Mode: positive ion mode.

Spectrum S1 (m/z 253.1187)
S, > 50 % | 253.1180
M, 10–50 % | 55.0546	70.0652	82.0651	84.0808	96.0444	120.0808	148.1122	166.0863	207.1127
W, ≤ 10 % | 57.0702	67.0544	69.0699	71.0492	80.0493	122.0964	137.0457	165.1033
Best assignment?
Ion formula C12H17N2O4+; adduct and structure open. Likely class: Carboxylic acids and derivatives. Elutes at 122 s.
Assigned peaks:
- 55.0546: C4H7+
- 57.0702: C4H9+
- 67.0544: C5H7+
- 69.0699: C5H9+
- 70.0652: C4H8N+
- 71.0492: C4H7O+
- 80.0493: C5H6N+
- 82.0651: C5H8N+
- 84.0808: C5H10N+
- 96.0444: C5H6NO+
- 120.0808: C8H10N+
- 122.0964: C8H12N+
- 148.1122: C10H14N+
- 165.1033: C9H13N2O+ loss of C3H4O3
- 166.0863: C9H12NO2+ loss of C3H5NO2
- 207.1127: C11H15N2O2+ loss of CH2O2
- 253.1180: C12H17N2O4+ (precursor)

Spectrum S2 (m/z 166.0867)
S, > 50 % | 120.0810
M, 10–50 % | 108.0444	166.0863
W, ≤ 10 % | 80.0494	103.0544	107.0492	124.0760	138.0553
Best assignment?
[M+H]+, C9H11NO2, NC(Cc1ccccc1)C(=O)O, Phenylalanine [level 2] Regioisomers cannot be ruled out by MS2. Class: Organic acids and derivatives / Carboxylic acids and derivatives. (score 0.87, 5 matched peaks). Elutes at 123 s.
Assigned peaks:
- 103.0544: C8H7+ loss of CH5NO2
- 107.0492: C7H7O+ loss of C2H5NO
- 120.0810: C8H10N+ loss of CH2O2
- 166.0863: C9H12NO2+ (precursor)

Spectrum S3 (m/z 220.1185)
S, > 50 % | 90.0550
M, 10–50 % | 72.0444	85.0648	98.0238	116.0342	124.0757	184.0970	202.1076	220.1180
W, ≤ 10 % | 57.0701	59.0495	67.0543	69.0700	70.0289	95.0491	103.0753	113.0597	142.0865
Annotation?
C9H17NO5, seen as [M+H]+. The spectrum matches pantothenic acid, C(=O)(NCCC(=O)O)C(O)C(C)(C)CO (MSI level 2). Stereochemistry is not determined. Belongs to Organic oxygen compounds > Organooxygen compounds. Elutes at 127 s.
Assigned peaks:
- 57.0701: C4H9+
- 59.0495: C3H7O+
- 67.0543: C5H7+
- 69.0700: C5H9+
- 70.0289: C3H4NO+
- 72.0444: C3H6NO+
- 85.0648: C5H9O+
- 90.0550: C3H8NO2+
- 95.0491: C6H7O+
- 98.0238: C4H4NO2+
- 103.0753: C5H11O2+ from *C(O)C(C)(C)CO
- 113.0597: C6H9O2+
- 116.0342: C4H6NO3+ from *C(=O)NCCC(=O)O
- 124.0757: C7H10NO+ loss of C2H8O4
- 142.0865: C7H12NO2+ loss of C2H6O3
- 184.0970: C9H14NO3+ loss of 2 H2O
- 202.1076: C9H16NO4+ loss of H2O
- 220.1180: C9H18NO5+ (precursor)

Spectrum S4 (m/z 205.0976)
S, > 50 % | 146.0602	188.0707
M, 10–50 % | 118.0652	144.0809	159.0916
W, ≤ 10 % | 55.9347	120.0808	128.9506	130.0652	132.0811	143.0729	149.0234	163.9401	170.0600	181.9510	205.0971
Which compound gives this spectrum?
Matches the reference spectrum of Tryptophan. Formula C11H12N2O2, ion [M+H]+, structure NC(Cc1c[nH]c2ccccc12)C(=O)O. Regioisomers cannot be ruled out by MS2. (Organoheterocyclic compounds > Indoles and derivatives). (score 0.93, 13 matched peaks). Elutes at 127 s.
Assigned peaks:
- 118.0652: C8H8N+ from *c1c[nH]c2ccccc12
- 130.0652: C9H8N+ indolylmethyl (quinolinium)
- 132.0811: C9H10N+ from *Cc1c[nH]c2ccccc12
- 144.0809: C10H10N+ loss of CH3NO2
- 146.0602: C9H8NO+ loss of C2H5NO
- 159.0916: C10H11N2+ tryptophan immonium
- 170.0600: C11H8NO+ loss of H2O + NH3
- 188.0707: C11H10NO2+ loss of NH3
- 205.0971: C11H13N2O2+ (precursor)

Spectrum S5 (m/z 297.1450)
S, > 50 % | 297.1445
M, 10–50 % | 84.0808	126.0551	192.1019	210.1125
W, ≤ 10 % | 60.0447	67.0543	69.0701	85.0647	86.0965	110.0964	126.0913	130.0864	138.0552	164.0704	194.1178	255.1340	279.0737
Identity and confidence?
Ion C14H21N2O5+, likely [M+H]+ of C14H20N2O5; structure open. Likely class: Carboxylic acids and derivatives. Elutes at 127 s.
Assigned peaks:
- 60.0447: C2H6NO+
- 67.0543: C5H7+
- 69.0701: C5H9+
- 84.0808: C5H10N+
- 85.0647: C5H9O+
- 86.0965: C5H12N+
- 110.0964: C7H12N+
- 126.0551: C6H8NO2+
- 126.0913: C7H12NO+
- 130.0864: C6H12NO2+
- 138.0552: C7H8NO2+
- 164.0704: C9H10NO2+
- 192.1019: C11H14NO2+
- 194.1178: C11H16NO2+
- 210.1125: C11H16NO3+ loss of C3H5NO2
- 255.1340: C12H19N2O4+ loss of C2H2O
- 297.1445: C14H21N2O5+ (precursor)
Possible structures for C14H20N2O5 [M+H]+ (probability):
- CC(=O)NC(CCCCn1cc(O)c(=O)cc1C)C(=O)O (in silico): 0.07
- CC(=O)NC(CCCCn1ccc(=O)c(O)c1C)C(=O)O (in silico): 0.05
- CC(=O)NC(CCCCNCC(=O)c1ccco1)C(=O)O (in silico): 0.04
- other: 0.84

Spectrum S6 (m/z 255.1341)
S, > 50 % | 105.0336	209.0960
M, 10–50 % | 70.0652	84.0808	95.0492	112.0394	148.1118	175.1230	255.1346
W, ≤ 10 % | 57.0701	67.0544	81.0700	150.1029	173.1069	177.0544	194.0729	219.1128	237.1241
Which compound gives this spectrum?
Ion formula C12H19N2O4+; adduct and structure open. May be an in-source fragment. Elutes at 130 s.
Assigned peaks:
- 57.0701: C4H9+
- 67.0544: C5H7+
- 70.0652: C4H8N+
- 81.0700: C6H9+
- 84.0808: C5H10N+
- 95.0492: C6H7O+
- 105.0336: C7H5O+
- 112.0394: C5H6NO2+
- 148.1118: C10H14N+
- 173.1069: C11H13N2+ loss of CH6O4
- 175.1230: C11H15N2+ loss of CH4O4
- 177.0544: C10H9O3+ loss of C2H10N2O
- 219.1128: C12H15N2O2+ loss of 2 H2O
- 237.1241: C12H17N2O3+ loss of H2O
- 255.1346: C12H19N2O4+ (precursor)

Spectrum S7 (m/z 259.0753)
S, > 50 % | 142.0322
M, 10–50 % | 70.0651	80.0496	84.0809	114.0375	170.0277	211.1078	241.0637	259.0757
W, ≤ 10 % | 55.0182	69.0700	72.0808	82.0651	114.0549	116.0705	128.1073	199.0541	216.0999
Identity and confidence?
Ion C10H15N2O4S+, likely [M+H]+ of C10H14N2O4S; structure open. Elutes at 131 s.
Assigned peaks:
- 55.0182: C3H3O+
- 70.0651: C4H8N+
- 72.0808: C4H10N+
- 80.0496: C5H6N+
- 84.0809: C5H10N+
- 114.0375: C5H8NS+
- 128.1073: C7H14NO+
- 142.0322: C6H8NOS+
- 170.0277: C7H8NO2S+ loss of C3H7NO2
- 211.1078: C10H15N2O3+ loss of OS
- 241.0637: C10H13N2O3S+ loss of H2O
- 259.0757: C10H15N2O4S+ (precursor)

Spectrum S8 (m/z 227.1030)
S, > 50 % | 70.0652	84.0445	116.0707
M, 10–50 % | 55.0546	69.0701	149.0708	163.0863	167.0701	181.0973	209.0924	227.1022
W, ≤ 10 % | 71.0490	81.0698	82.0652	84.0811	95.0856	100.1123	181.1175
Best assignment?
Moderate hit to PyroGlu-Pro, O=C1CCC(C(=O)N2CCCC2C(=O)O)N1; C10H14N2O4 as [M+H]+. The formula is firmer than the structure. Belongs to Organic acids and derivatives > Carboxylic acids and derivatives. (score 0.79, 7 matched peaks). Elutes at 143 s.
Assigned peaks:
- 70.0652: C4H8N+
- 84.0445: C4H6NO+
- 84.0811: C5H10N+
- 116.0707: C5H10NO2+
- 181.0973: C9H13N2O2+ loss of CH2O2
- 209.0924: C10H13N2O3+ loss of H2O
- 227.1022: C10H15N2O4+ (precursor)

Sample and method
Species: Mus musculus
Instrument: Q Exactive
Strain: C57BL/6J
Method: Q Exactive
Material: feces
Dataset: Hyperglycemic Gut Antibiotic Resilience
Keywords: amoxicillin, streptozotocin, mice, hyperglycemia
